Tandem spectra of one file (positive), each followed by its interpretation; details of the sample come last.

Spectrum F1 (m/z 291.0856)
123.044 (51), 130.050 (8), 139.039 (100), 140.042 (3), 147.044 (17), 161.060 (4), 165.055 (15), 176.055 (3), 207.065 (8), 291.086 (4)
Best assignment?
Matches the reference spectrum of epicatechin. Formula C15H14O6, ion [M+H]+, structure Oc1cc(O)c2c(c1)OC(c1ccc(O)c(O)c1)C(O)C2. The spectrum does not separate it from 3`,4,4`,5,7-Pentahydroxyflavan (Oc1cc(O)c2c(c1)OC(c1ccc(O)c(O)c1)CC2O). Retention 1.8 min.

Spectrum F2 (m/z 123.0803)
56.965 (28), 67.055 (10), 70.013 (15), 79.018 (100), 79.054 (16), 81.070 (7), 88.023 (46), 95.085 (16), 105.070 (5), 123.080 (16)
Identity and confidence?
C8H11O+; most likely C8H10O as [M+H]+. No structure assigned. Retention 1.8 min.

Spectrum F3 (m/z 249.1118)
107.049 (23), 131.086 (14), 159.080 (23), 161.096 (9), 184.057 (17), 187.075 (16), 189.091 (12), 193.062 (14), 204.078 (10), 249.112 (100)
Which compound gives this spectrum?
Peaks explained: 159.080 C11H11O+, 107.049 C7H7O+. The ion is C14H17O4+. Retention 1.8 min.

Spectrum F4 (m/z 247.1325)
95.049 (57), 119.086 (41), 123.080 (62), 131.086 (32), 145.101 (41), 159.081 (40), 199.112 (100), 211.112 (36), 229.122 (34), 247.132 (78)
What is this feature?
The ion is C15H19O3+. Retention 1.8 min.

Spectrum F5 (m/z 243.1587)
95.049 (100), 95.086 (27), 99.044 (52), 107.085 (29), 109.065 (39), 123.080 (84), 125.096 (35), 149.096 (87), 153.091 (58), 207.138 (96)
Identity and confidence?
C13H23O4+; most likely C13H22O4 as [M+H]+. No structure assigned. Retention 1.8 min.

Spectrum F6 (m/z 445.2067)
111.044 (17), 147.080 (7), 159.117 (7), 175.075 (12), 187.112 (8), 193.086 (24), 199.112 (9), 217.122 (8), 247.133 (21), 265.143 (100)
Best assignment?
Main product ions: 265.143 C15H21O4+, 247.133 C15H19O3+, 199.112 C14H15O+, 193.086 C11H13O3+, 175.075 C11H11O2+, 111.044 C6H7O2+. Level 2: C21H32O10 | [M+H]+ | CC(C=CC1(O)C2(C)COC1(C)CC(OC1OC(CO)C(O)C(O)C1O)C2)=CC(=O)O Regioisomers cannot be ruled out by MS2. Compound class: Prenol lipids. Retention 1.9 min.

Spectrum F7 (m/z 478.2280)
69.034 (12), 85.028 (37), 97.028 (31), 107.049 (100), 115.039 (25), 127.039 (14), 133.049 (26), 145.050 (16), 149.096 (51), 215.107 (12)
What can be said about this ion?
CC(CCc1ccc(O)cc1)OC1OC(COC2OCC(O)(CO)C2O)C(O)C(O)C1O or a close isomer (C21H32O11, [M+NH4]+). Likely class: Fatty Acyls. Retention 1.9 min.
Candidates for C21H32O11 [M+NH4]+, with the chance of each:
0.20 CC(CCc1ccc(O)cc1)OC1OC(COC2OC(CO)C(O)C2O)C(O)C(O)C1O
0.08 CC(CCc1ccc(O)cc1)OC1OC(COC2OCC(O)(CO)C2O)C(O)C(O)C1O
0.07 CC(CCc1ccc(O)cc1)OC1OC(COC2OCC(O)C(O)C2O)C(O)C(O)C1O
0.65 not listed

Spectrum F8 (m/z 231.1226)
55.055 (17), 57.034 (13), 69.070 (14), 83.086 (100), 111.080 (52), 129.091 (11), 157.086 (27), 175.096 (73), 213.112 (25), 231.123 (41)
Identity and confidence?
C11H19O5+; most likely C11H18O5 as [M+H]+. No structure assigned. Retention 1.9 min.
Candidates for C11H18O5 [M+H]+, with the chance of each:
0.28 8-(oxiran-2-ylmethoxy)-8-oxooctanoic acid, O=C(O)CCCCCCC(=O)OCC1CO1
0.72 not listed

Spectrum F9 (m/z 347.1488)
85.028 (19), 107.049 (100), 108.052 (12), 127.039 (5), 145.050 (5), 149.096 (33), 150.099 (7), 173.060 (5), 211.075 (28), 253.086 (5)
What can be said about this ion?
Main product ions: 211.075 C14H11O2+, 149.096 C10H13O+, 107.049 C7H7O+. C19H23O6+; most likely C19H22O6 as [M+H]+. No structure assigned. Retention 1.9 min.

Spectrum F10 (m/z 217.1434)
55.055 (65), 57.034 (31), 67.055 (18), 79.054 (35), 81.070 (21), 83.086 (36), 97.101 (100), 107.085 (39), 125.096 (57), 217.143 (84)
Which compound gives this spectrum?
The ion is C11H21O4+. Possibly formed in the source. Retention 1.9 min.

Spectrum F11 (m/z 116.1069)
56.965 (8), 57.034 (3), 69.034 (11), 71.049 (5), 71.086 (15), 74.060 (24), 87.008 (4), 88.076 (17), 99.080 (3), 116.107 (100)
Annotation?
The ion is C6H14NO+. Likely class: Fatty Acyls. Retention 1.9 min.

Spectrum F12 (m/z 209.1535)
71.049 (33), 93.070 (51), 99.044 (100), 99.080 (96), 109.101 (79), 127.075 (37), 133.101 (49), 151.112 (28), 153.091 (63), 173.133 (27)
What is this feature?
The ion is C13H21O2+. Retention 1.9 min.

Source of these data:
Source given for the study: environmental samples
Mass spectrometer: Q Exactive
Preparation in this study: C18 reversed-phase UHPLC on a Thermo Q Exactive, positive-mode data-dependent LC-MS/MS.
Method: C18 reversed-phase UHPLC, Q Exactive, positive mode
Title: EMP 500 Metabolomics
